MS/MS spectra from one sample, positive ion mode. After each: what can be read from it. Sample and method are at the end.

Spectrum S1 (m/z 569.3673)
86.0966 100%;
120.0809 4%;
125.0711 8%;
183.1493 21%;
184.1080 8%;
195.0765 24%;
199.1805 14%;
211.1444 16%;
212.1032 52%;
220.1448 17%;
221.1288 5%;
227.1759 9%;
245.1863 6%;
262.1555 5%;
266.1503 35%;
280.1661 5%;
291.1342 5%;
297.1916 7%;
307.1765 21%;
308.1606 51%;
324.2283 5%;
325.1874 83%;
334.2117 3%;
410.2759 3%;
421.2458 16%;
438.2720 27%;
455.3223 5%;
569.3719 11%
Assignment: C27H49N6O7+; most likely C27H48N6O7 as [M+H]+. No structure assigned. Retention time: 5.0 min.
Peak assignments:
86.0966 = C5H12N+
120.0809 = C8H10N+
125.0711 = C6H9N2O+
183.1493 = C10H19N2O+
184.1080 = C8H14N3O2+
195.0765 = C9H11N2O3+
199.1805 = C11H23N2O+
211.1444 = C11H19N2O2+
212.1032 = C9H14N3O3+
220.1448 = C12H18N3O+
221.1288 = C12H17N2O2+
227.1759 = C12H23N2O2+
245.1863 = C12H25N2O3+
262.1555 = C14H20N3O2+
266.1503 = C13H20N3O3+
280.1661 = C14H22N3O3+
308.1606 = C15H22N3O4+
324.2283 = C17H30N3O3+
325.1874 = C15H25N4O4+
421.2458 = C21H33N4O5+ (loss of C6H16N2O2)
438.2720 = C21H36N5O5+ (loss of C6H13NO2)
455.3223 = C23H43N4O5+ (loss of C4H6N2O2)
569.3719 = C27H49N6O7+ (precursor)

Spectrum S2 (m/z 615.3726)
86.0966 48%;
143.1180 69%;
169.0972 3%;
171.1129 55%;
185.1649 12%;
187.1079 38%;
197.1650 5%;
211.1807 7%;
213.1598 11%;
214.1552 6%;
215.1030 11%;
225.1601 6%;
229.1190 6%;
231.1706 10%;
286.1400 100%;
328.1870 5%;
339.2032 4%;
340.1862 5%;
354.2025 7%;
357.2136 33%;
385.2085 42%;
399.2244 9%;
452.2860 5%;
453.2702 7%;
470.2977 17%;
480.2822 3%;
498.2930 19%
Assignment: C28H51N6O9+; most likely C28H50N6O9 as [M+H]+. No structure assigned. Likely class: Carboxylic acids and derivatives. Retention time: 5.0 min.
Peak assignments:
86.0966 = C5H12N+
143.1180 = C7H15N2O+
171.1129 = C8H15N2O2+
185.1649 = C10H21N2O+
187.1079 = C8H15N2O3+
197.1650 = C11H21N2O+
211.1807 = C12H23N2O+
213.1598 = C11H21N2O2+
214.1552 = C10H20N3O2+
215.1030 = C9H15N2O4+
225.1601 = C12H21N2O2+
231.1706 = C11H23N2O3+
286.1400 = C12H20N3O5+
328.1870 = C15H26N3O5+
340.1862 = C16H26N3O5+
354.2025 = C17H28N3O5+
385.2085 = C17H29N4O6+
399.2244 = C18H31N4O6+
453.2702 = C22H37N4O6+ (loss of C6H14N2O3)
470.2977 = C22H40N5O6+ (loss of C6H11NO3)
498.2930 = C23H40N5O7+ (loss of C5H11NO2)

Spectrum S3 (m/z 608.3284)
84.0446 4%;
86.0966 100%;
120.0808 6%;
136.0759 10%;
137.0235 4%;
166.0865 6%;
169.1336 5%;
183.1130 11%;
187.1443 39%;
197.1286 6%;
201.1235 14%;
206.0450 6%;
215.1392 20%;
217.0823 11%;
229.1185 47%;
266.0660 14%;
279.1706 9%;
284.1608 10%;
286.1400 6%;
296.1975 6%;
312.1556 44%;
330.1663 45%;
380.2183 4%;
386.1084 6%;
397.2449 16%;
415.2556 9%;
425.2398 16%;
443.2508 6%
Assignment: C29H46N5O9+; most likely C29H45N5O9 as [M+H]+. No structure assigned. Retention time: 5.1 min.
Peak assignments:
84.0446 = C4H6NO+
86.0966 = C5H12N+
120.0808 = C8H10N+
136.0759 = C8H10NO+
166.0865 = C9H12NO2+
169.1336 = C9H17N2O+
183.1130 = C9H15N2O2+
187.1443 = C9H19N2O2+
197.1286 = C10H17N2O2+
201.1235 = C9H17N2O3+
206.0450 = C10H8NO4+
215.1392 = C10H19N2O3+
217.0823 = C8H13N2O5+
229.1185 = C10H17N2O4+
266.0660 = C12H12NO6+
279.1706 = C15H23N2O3+
284.1608 = C13H22N3O4+
286.1400 = C12H20N3O5+
296.1975 = C15H26N3O3+
312.1556 = C14H22N3O5+
330.1663 = C14H24N3O6+
380.2183 = C19H30N3O5+
415.2556 = C19H35N4O6+ (loss of C10H11NO3)
425.2398 = C20H33N4O6+ (loss of C9H13NO3)
443.2508 = C20H35N4O7+ (loss of C9H11NO2)

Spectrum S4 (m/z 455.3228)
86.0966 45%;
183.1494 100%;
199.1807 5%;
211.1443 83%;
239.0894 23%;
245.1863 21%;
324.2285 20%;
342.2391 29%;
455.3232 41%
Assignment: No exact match. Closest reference: diprotin A, CCC(C)C(N)C(=O)N1CCCC1C(=O)NC(C(=O)O)C(C)CC ([M+H]+ 342.2387), shifted by +113.0841 (+C6H11NO). (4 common, 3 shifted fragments) Likely C23H42N4O5, observed as [M+H]+. The formula is firmer than the structure. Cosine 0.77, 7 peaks. Retention time: 5.1 min.
Peak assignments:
86.0966 = C5H12N+
183.1494 = C10H19N2O+
199.1807 = C11H23N2O+
211.1443 = C11H19N2O2+
245.1863 = C12H25N2O3+
324.2285 = C17H30N3O3+ (loss of C6H13NO2)
342.2391 = C17H32N3O4+ (loss of C6H11NO)
455.3232 = C23H43N4O5+ (precursor)

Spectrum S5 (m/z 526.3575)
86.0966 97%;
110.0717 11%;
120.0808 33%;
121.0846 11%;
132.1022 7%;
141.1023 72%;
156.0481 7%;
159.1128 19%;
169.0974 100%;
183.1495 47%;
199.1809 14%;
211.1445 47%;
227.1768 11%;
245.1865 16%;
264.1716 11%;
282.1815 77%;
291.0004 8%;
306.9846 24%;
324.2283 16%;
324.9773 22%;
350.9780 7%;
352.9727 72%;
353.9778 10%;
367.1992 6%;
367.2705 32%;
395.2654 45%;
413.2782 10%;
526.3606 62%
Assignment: C26H48N5O6+; most likely C26H47N5O6 as [M+H]+. No structure assigned. Likely class: Polypeptides. Retention time: 5.1 min.
Chance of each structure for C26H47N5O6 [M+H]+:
0.12 CC(C)CC(N)C(=O)N1CCCC1C(=O)NC(C)C(=O)NC(CC(C)C)C(=O)NC(CC(C)C)C(=O)O
0.88 none of these
Peak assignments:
86.0966 = C5H12N+
110.0717 = C5H8N3+
120.0808 = C8H10N+
132.1022 = C6H14NO2+
141.1023 = C7H13N2O+
159.1128 = C7H15N2O2+
169.0974 = C8H13N2O2+
183.1495 = C10H19N2O+
199.1809 = C11H23N2O+
211.1445 = C11H19N2O2+
227.1768 = C12H23N2O2+
245.1865 = C12H25N2O3+
264.1716 = C14H22N3O2+
282.1815 = C14H24N3O3+
324.2283 = C17H30N3O3+
367.2705 = C19H35N4O3+ (loss of C7H13NO3)
395.2654 = C20H35N4O4+ (loss of C6H13NO2)
526.3606 = C26H48N5O6+ (precursor)

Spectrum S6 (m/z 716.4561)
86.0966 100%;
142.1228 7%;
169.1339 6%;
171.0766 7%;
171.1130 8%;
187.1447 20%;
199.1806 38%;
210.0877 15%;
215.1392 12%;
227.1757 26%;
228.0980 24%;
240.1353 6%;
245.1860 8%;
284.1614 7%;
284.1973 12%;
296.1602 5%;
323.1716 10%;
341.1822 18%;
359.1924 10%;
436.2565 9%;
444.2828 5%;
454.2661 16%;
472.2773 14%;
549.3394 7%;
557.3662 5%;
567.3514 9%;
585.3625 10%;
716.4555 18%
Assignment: C33H62N7O10+; most likely C33H61N7O10 as [M+H]+. No structure assigned. Likely class: Carboxylic acids and derivatives. Retention time: 5.1 min.
Peak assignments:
86.0966 = C5H12N+
142.1228 = C8H16NO+
169.1339 = C9H17N2O+
171.0766 = C7H11N2O3+
171.1130 = C8H15N2O2+
187.1447 = C9H19N2O2+
199.1806 = C11H23N2O+
210.0877 = C9H12N3O3+
215.1392 = C10H19N2O3+
227.1757 = C12H23N2O2+
228.0980 = C9H14N3O4+
240.1353 = C11H18N3O3+
245.1860 = C12H25N2O3+
284.1973 = C14H26N3O3+
296.1602 = C14H22N3O4+
472.2773 = C21H38N5O7+
549.3394 = C26H49N2O10+ (loss of C7H13N5)
716.4555 = C33H62N7O10+ (precursor)

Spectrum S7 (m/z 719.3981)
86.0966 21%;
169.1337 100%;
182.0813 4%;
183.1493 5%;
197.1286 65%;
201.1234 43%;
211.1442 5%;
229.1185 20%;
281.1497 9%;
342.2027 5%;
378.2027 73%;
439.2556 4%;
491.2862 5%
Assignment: C35H55N6O10+; most likely C35H54N6O10 as [M+H]+. No structure assigned. Likely class: Polypeptides. Retention time: 5.1 min.
Peak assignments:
86.0966 = C5H12N+
169.1337 = C9H17N2O+
182.0813 = C9H12NO3+
183.1493 = C10H19N2O+
197.1286 = C10H17N2O2+
201.1234 = C9H17N2O3+
211.1442 = C11H19N2O2+
229.1185 = C10H17N2O4+
342.2027 = C16H28N3O5+
378.2027 = C19H28N3O5+

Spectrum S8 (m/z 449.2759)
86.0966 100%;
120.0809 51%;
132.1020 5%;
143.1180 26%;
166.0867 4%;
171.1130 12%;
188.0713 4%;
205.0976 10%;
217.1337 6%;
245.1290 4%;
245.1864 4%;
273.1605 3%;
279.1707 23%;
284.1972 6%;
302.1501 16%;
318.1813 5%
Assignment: C23H37N4O5+; most likely C23H36N4O5 as [M+H]+. No structure assigned. Retention time: 5.1 min.
Peak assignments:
86.0966 = C5H12N+
120.0809 = C8H10N+
132.1020 = C6H14NO2+
143.1180 = C7H15N2O+
166.0867 = C9H12NO2+
171.1130 = C8H15N2O2+
188.0713 = C11H10NO2+
205.0976 = C11H13N2O2+
217.1337 = C13H17N2O+
245.1864 = C12H25N2O3+
279.1707 = C15H23N2O3+ (loss of C8H14N2O2)
284.1972 = C14H26N3O3+ (loss of C9H11NO2)
302.1501 = C16H20N3O3+ (loss of C7H17NO2)
318.1813 = C17H24N3O3+ (loss of C6H13NO2)

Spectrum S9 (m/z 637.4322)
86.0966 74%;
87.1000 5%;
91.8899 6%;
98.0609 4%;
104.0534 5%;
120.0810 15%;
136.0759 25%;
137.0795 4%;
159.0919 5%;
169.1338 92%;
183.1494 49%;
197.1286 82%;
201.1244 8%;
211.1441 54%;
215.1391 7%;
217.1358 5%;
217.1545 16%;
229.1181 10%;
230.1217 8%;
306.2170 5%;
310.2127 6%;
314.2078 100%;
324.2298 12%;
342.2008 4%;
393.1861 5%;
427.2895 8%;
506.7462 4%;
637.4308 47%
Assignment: C32H57N6O7+; most likely C32H56N6O7 as [M+H]+. No structure assigned. Likely class: Polypeptides. Retention time: 5.1 min.
Peak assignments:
86.0966 = C5H12N+
120.0810 = C8H10N+
136.0759 = C8H10NO+
159.0919 = C10H11N2+
169.1338 = C9H17N2O+
183.1494 = C10H19N2O+
197.1286 = C10H17N2O2+
201.1244 = C9H17N2O3+
211.1441 = C11H19N2O2+
215.1391 = C10H19N2O3+
217.1545 = C10H21N2O3+
229.1181 = C10H17N2O4+
306.2170 = C17H28N3O2+
310.2127 = C16H28N3O3+
314.2078 = C15H28N3O4+
427.2895 = C16H39N6O7+
637.4308 = C32H57N6O7+ (precursor)

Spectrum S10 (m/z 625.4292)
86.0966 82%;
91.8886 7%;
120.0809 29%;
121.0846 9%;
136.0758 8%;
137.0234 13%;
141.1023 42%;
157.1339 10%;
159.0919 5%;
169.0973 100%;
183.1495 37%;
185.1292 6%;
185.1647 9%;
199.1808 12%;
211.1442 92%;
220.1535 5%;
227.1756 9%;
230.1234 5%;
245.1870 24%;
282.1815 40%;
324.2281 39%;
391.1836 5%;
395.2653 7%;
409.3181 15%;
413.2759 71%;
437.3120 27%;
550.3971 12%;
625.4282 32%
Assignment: C31H57N6O7+; most likely C31H56N6O7 as [M+H]+. No structure assigned. Retention time: 5.2 min.
Peak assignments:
86.0966 = C5H12N+
120.0809 = C8H10N+
136.0758 = C8H10NO+
137.0234 = C7H5O3+
141.1023 = C7H13N2O+
157.1339 = C8H17N2O+
159.0919 = C10H11N2+
169.0973 = C8H13N2O2+
183.1495 = C10H19N2O+
185.1292 = C9H17N2O2+
185.1647 = C10H21N2O+
199.1808 = C11H23N2O+
211.1442 = C11H19N2O2+
227.1756 = C12H23N2O2+
245.1870 = C12H25N2O3+
282.1815 = C14H24N3O3+
324.2281 = C17H30N3O3+
395.2653 = C20H35N4O4+
413.2759 = C20H37N4O5+
437.3120 = C23H41N4O4+ (loss of C8H16N2O3)
550.3971 = C29H52N5O5+ (loss of C2H5NO2)
625.4282 = C31H57N6O7+ (precursor)

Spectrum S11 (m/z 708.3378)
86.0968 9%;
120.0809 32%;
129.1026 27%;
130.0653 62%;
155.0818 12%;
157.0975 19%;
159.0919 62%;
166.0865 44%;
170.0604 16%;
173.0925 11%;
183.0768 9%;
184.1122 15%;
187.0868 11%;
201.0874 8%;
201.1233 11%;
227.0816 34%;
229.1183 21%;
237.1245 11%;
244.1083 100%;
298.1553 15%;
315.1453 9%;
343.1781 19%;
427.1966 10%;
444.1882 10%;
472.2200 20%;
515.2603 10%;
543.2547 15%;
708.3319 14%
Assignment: C35H46N7O9+; most likely C35H45N7O9 as [M+H]+. No structure assigned. Retention time: 5.2 min.
Chance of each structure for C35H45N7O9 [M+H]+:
0.12 CC(NC(=O)C(CCC(=O)O)NC(=O)C(NC(=O)CNC(=O)C(N)Cc1c[nH]c2ccccc12)C(C)C)C(=O)NC(Cc1ccccc1)C(=O)O (in silico)
0.88 none of these
Peak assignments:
86.0968 = C5H12N+
120.0809 = C8H10N+
129.1026 = C6H13N2O+
130.0653 = C9H8N+
155.0818 = C7H11N2O2+
157.0975 = C7H13N2O2+
159.0919 = C10H11N2+
166.0865 = C9H12NO2+
170.0604 = C11H8NO+
173.0925 = C7H13N2O3+
183.0768 = C8H11N2O3+
184.1122 = C13H14N+
187.0868 = C11H11N2O+
201.0874 = C8H13N2O4+
201.1233 = C9H17N2O3+
227.0816 = C13H11N2O2+
229.1183 = C10H17N2O4+
237.1245 = C12H17N2O3+
244.1083 = C13H14N3O2+
298.1553 = C17H20N3O2+
444.1882 = C21H26N5O6+
472.2200 = C23H30N5O6+
515.2603 = C25H35N6O6+ (loss of C10H11NO3)
543.2547 = C26H35N6O7+ (loss of C9H11NO2)
708.3319 = C35H46N7O9+ (precursor)

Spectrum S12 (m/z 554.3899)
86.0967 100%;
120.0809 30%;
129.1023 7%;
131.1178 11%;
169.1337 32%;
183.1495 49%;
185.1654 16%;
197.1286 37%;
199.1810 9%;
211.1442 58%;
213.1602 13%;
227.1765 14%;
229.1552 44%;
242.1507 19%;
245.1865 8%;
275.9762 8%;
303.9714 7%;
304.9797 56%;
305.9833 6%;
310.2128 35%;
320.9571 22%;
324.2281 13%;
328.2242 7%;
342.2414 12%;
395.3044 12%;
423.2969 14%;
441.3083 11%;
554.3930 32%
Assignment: C28H52N5O6+; most likely C28H51N5O6 as [M+H]+. No structure assigned. Likely class: Polypeptides. Retention time: 5.2 min.
Peak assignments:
86.0967 = C5H12N+
120.0809 = C8H10N+
129.1023 = C6H13N2O+
131.1178 = C6H15N2O+
169.1337 = C9H17N2O+
183.1495 = C10H19N2O+
185.1654 = C10H21N2O+
197.1286 = C10H17N2O2+
199.1810 = C11H23N2O+
211.1442 = C11H19N2O2+
213.1602 = C11H21N2O2+
227.1765 = C12H23N2O2+
229.1552 = C11H21N2O3+
242.1507 = C11H20N3O3+
245.1865 = C12H25N2O3+
310.2128 = C16H28N3O3+
324.2281 = C17H30N3O3+
328.2242 = C16H30N3O4+
395.3044 = C26H39N2O+ (loss of C2H13N3O5)
423.2969 = C22H39N4O4+ (loss of C6H13NO2)
441.3083 = C22H41N4O5+ (loss of C6H11NO)
554.3930 = C28H52N5O6+ (precursor)

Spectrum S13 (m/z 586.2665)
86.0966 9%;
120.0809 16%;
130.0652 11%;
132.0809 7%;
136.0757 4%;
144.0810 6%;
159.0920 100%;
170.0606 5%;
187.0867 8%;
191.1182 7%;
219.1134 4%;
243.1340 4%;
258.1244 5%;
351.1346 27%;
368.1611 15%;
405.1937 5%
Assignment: C32H36N5O6+; most likely C32H35N5O6 as [M+H]+. No structure assigned. Likely class: Polypeptides. Retention time: 5.2 min.
Chance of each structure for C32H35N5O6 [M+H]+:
0.21 CC(NC(=O)C(N)Cc1ccccc1)C(=O)NC(Cc1c[nH]c2ccccc12)C(=O)NC(Cc1ccc(O)cc1)C(=O)O (in silico)
0.79 none of these
Peak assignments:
86.0966 = C5H12N+
120.0809 = C8H10N+
130.0652 = C9H8N+
132.0809 = C9H10N+
144.0810 = C10H10N+
159.0920 = C10H11N2+
170.0606 = C11H8NO+
187.0867 = C11H11N2O+
191.1182 = C11H15N2O+
219.1134 = C12H15N2O2+
258.1244 = C14H16N3O2+
351.1346 = C20H19N2O4+
368.1611 = C20H22N3O4+
405.1937 = C23H25N4O3+ (loss of C9H11NO3)

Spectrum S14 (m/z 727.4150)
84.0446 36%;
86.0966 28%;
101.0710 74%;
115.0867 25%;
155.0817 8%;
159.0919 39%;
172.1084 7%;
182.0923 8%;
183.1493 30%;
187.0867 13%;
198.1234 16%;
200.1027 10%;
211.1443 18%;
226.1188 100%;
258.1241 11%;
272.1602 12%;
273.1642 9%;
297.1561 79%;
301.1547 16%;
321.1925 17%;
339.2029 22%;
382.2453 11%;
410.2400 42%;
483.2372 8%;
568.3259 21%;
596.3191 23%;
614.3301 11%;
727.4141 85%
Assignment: C36H55N8O8+; most likely C36H54N8O8 as [M+H]+. No structure assigned. Likely class: Polypeptides. Retention time: 5.2 min.
Peak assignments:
84.0446 = C4H6NO+
86.0966 = C5H12N+
101.0710 = C4H9N2O+
115.0867 = C5H11N2O+
155.0817 = C7H11N2O2+
159.0919 = C10H11N2+
172.1084 = C7H14N3O2+
182.0923 = C8H12N3O2+
183.1493 = C10H19N2O+
187.0867 = C11H11N2O+
198.1234 = C9H16N3O2+
200.1027 = C8H14N3O3+
211.1443 = C11H19N2O2+
226.1188 = C10H16N3O3+
258.1241 = C14H16N3O2+
272.1602 = C12H22N3O4+
301.1547 = C17H21N2O3+
410.2400 = C19H32N5O5+
596.3191 = C30H42N7O6+ (loss of C6H13NO2)
614.3301 = C30H44N7O7+ (loss of C6H11NO)
727.4141 = C36H55N8O8+ (precursor)

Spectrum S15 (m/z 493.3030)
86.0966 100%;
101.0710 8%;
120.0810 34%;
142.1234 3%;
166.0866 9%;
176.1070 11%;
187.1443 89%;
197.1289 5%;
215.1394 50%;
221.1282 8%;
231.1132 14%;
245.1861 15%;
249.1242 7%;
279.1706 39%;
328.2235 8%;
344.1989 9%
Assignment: C25H41N4O6+; most likely C25H40N4O6 as [M+H]+. No structure assigned. Retention time: 5.2 min.
Chance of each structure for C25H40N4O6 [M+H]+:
0.06 CC(C)CC(NC(=O)C(CC(C)C)NC(=O)C(N)C(C)O)C(=O)NC(Cc1ccccc1)C(=O)O (in silico)
0.04 CCC(C)C(NC(=O)C(N)C(C)O)C(=O)NC(CC(C)C)C(=O)NC(Cc1ccccc1)C(=O)O (in silico)
0.90 none of these
Peak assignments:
86.0966 = C5H12N+
101.0710 = C4H9N2O+
120.0810 = C8H10N+
166.0866 = C9H12NO2+
176.1070 = C11H14NO+
187.1443 = C9H19N2O2+
197.1289 = C10H17N2O2+
215.1394 = C10H19N2O3+
221.1282 = C12H17N2O2+
231.1132 = C13H15N2O2+
245.1861 = C12H25N2O3+
249.1242 = C13H17N2O3+
279.1706 = C15H23N2O3+
328.2235 = C16H30N3O4+ (loss of C9H11NO2)

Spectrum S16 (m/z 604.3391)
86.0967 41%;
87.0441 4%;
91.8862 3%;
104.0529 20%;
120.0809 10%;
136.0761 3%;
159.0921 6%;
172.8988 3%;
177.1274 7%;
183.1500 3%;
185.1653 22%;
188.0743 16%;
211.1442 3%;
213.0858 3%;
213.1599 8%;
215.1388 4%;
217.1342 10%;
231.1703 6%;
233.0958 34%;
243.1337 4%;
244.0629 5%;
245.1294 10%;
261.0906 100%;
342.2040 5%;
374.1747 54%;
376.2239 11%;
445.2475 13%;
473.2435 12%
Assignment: C27H50N5O8S+; most likely C27H49N5O8S as [M+H]+. No structure assigned. Likely class: Carboxylic acids and derivatives. Retention time: 5.2 min.
Peak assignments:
86.0967 = C5H12N+
104.0529 = C4H10NS+
120.0809 = C8H10N+
159.0921 = C10H11N2+
177.1274 = C12H17O+
185.1653 = C10H21N2O+
188.0743 = C8H14NO2S+
213.1599 = C11H21N2O2+
217.1342 = C13H17N2O+
231.1703 = C11H23N2O3+
245.1294 = C14H17N2O2+
374.1747 = C16H28N3O5S+
376.2239 = C20H30N3O4+
445.2475 = C20H37N4O5S+ (loss of C7H13NO3)
473.2435 = C21H37N4O6S+ (loss of C6H13NO2)

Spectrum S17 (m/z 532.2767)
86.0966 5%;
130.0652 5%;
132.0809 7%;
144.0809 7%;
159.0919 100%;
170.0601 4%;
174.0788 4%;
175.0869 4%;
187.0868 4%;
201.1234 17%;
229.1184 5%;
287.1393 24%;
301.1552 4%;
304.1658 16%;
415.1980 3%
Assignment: C26H38N5O7+; most likely C26H37N5O7 as [M+H]+. No structure assigned. Likely class: Polypeptides. Retention time: 5.2 min.
Chance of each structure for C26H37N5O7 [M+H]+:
0.06 CCC(C)C(NC(=O)C(N)CC(=O)O)C(=O)NC(Cc1c[nH]c2ccccc12)C(=O)NC(C(=O)O)C(C)C (in silico)
0.04 CC(C)CC(NC(=O)C(N)CC(=O)O)C(=O)NC(Cc1c[nH]c2ccccc12)C(=O)NC(C(=O)O)C(C)C (in silico)
0.90 none of these
Peak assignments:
86.0966 = C5H12N+
130.0652 = C9H8N+
132.0809 = C9H10N+
144.0809 = C10H10N+
159.0919 = C10H11N2+
187.0868 = C11H11N2O+
201.1234 = C9H17N2O3+
229.1184 = C10H17N2O4+
287.1393 = C16H19N2O3+
304.1658 = C16H22N3O3+

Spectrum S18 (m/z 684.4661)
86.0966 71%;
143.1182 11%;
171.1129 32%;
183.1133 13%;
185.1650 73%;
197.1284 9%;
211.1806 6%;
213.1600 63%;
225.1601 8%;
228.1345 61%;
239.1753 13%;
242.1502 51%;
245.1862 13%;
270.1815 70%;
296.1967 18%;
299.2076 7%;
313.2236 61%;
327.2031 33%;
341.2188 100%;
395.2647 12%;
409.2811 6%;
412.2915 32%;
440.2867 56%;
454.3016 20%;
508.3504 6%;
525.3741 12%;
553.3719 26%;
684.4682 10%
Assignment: C33H62N7O8+; most likely C33H61N7O8 as [M+H]+. No structure assigned. Likely class: Carboxylic acids and derivatives. Retention time: 5.2 min.
Peak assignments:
86.0966 = C5H12N+
143.1182 = C7H15N2O+
171.1129 = C8H15N2O2+
183.1133 = C9H15N2O2+
185.1650 = C10H21N2O+
197.1284 = C10H17N2O2+
211.1806 = C12H23N2O+
213.1600 = C11H21N2O2+
225.1601 = C12H21N2O2+
228.1345 = C10H18N3O3+
239.1753 = C13H23N2O2+
242.1502 = C11H20N3O3+
245.1862 = C12H25N2O3+
270.1815 = C13H24N3O3+
296.1967 = C15H26N3O3+
299.2076 = C14H27N4O3+
313.2236 = C15H29N4O3+
440.2867 = C21H38N5O5+
454.3016 = C22H40N5O5+
508.3504 = C26H46N5O5+ (loss of C7H16N2O3)
684.4682 = C33H62N7O8+ (precursor)

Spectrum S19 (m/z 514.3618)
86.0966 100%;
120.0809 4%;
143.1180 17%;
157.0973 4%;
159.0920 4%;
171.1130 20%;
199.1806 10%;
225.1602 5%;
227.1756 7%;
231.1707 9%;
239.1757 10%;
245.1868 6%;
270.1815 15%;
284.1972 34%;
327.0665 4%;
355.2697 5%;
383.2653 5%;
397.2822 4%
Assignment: C25H48N5O6+; most likely C25H47N5O6 as [M+H]+. No structure assigned. Retention time: 5.2 min.
Peak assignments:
86.0966 = C5H12N+
120.0809 = C8H10N+
143.1180 = C7H15N2O+
171.1130 = C8H15N2O2+
199.1806 = C11H23N2O+
225.1602 = C12H21N2O2+
227.1756 = C12H23N2O2+
231.1707 = C11H23N2O3+
239.1757 = C13H23N2O2+
245.1868 = C12H25N2O3+
270.1815 = C13H24N3O3+
284.1972 = C14H26N3O3+
355.2697 = C18H35N4O3+ (loss of C7H13NO3)
383.2653 = C19H35N4O4+ (loss of C6H13NO2)
397.2822 = C20H37N4O4+ (loss of C5H11NO2)

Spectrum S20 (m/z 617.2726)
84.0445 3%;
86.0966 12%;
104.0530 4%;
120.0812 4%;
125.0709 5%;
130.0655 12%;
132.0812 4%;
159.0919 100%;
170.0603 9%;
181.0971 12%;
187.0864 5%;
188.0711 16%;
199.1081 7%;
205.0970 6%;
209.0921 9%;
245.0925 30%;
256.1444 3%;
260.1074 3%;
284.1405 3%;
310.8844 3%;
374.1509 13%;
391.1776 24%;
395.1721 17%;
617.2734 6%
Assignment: C32H37N6O7+; most likely C32H36N6O7 as [M+H]+. No structure assigned. Retention time: 5.3 min.
Chance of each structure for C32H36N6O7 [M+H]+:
0.17 NC(CCC(=O)O)C(=O)N1CCCC1C(=O)NC(Cc1c[nH]c2ccccc12)C(=O)NC(Cc1c[nH]c2ccccc12)C(=O)O (in silico)
0.83 none of these
Peak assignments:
86.0966 = C5H12N+
125.0709 = C6H9N2O+
130.0655 = C9H8N+
159.0919 = C10H11N2+
170.0603 = C11H8NO+
181.0971 = C9H13N2O2+
187.0864 = C11H11N2O+
188.0711 = C11H10NO2+
199.1081 = C9H15N2O3+
205.0970 = C11H13N2O2+
209.0921 = C10H13N2O3+
245.0925 = C13H13N2O3+
374.1509 = C22H20N3O3+
395.1721 = C21H23N4O4+
617.2734 = C32H37N6O7+ (precursor)

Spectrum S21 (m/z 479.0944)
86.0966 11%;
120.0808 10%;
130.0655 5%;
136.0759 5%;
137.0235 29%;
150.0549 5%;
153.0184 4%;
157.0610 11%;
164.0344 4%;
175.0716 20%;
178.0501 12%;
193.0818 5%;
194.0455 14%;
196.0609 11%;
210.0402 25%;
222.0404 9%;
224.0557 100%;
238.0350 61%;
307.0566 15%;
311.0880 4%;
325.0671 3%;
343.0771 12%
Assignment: C20H19N2O12+; most likely C20H18N2O12 as [M+H]+. No structure assigned. Retention time: 5.3 min.
Peak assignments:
120.0808 = C8H10N+
130.0655 = C9H8N+
136.0759 = C8H10NO+
137.0235 = C7H5O3+
150.0549 = C8H8NO2+
157.0610 = C6H9N2O3+
164.0344 = C8H6NO3+
175.0716 = C6H11N2O4+
178.0501 = C9H8NO3+
194.0455 = C9H8NO4+
196.0609 = C9H10NO4+
210.0402 = C9H8NO5+
222.0404 = C10H8NO5+
224.0557 = C10H10NO5+
238.0350 = C10H8NO6+
307.0566 = C13H11N2O7+ (loss of C7H8O5)
311.0880 = C13H15N2O7+ (loss of C7H4O5)
343.0771 = C13H15N2O9+ (loss of C7H4O3)

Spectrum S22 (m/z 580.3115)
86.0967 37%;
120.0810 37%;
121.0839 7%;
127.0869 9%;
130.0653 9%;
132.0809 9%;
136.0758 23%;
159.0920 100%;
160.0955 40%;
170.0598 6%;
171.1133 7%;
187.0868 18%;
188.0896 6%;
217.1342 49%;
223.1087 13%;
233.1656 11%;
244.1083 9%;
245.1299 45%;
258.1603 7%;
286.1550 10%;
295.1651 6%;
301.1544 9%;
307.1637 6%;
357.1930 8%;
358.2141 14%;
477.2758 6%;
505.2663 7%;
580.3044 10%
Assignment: C31H42N5O6+; most likely C31H41N5O6 as [M+H]+. No structure assigned. Likely class: Polypeptides. Retention time: 5.3 min.
Peak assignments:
86.0967 = C5H12N+
120.0810 = C8H10N+
127.0869 = C6H11N2O+
130.0653 = C9H8N+
132.0809 = C9H10N+
136.0758 = C8H10NO+
159.0920 = C10H11N2+
170.0598 = C11H8NO+
171.1133 = C8H15N2O2+
187.0868 = C11H11N2O+
217.1342 = C13H17N2O+
223.1087 = C11H15N2O3+
233.1656 = C14H21N2O+
244.1083 = C13H14N3O2+
245.1299 = C14H17N2O2+
258.1603 = C15H20N3O+
286.1550 = C16H20N3O2+
295.1651 = C15H23N2O4+
301.1544 = C17H21N2O3+
357.1930 = C19H25N4O3+
358.2141 = C20H28N3O3+
477.2758 = C29H37N2O4+ (loss of C2H5N3O2)

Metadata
Source: Escherichia coli
MS platform: Q Exactive
Preparation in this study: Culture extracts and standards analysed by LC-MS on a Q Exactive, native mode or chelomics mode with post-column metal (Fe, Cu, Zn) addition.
Treatment: domoic acid
Strain: Nissle
Method: chelomics with zinc
Material: culture extract
Title: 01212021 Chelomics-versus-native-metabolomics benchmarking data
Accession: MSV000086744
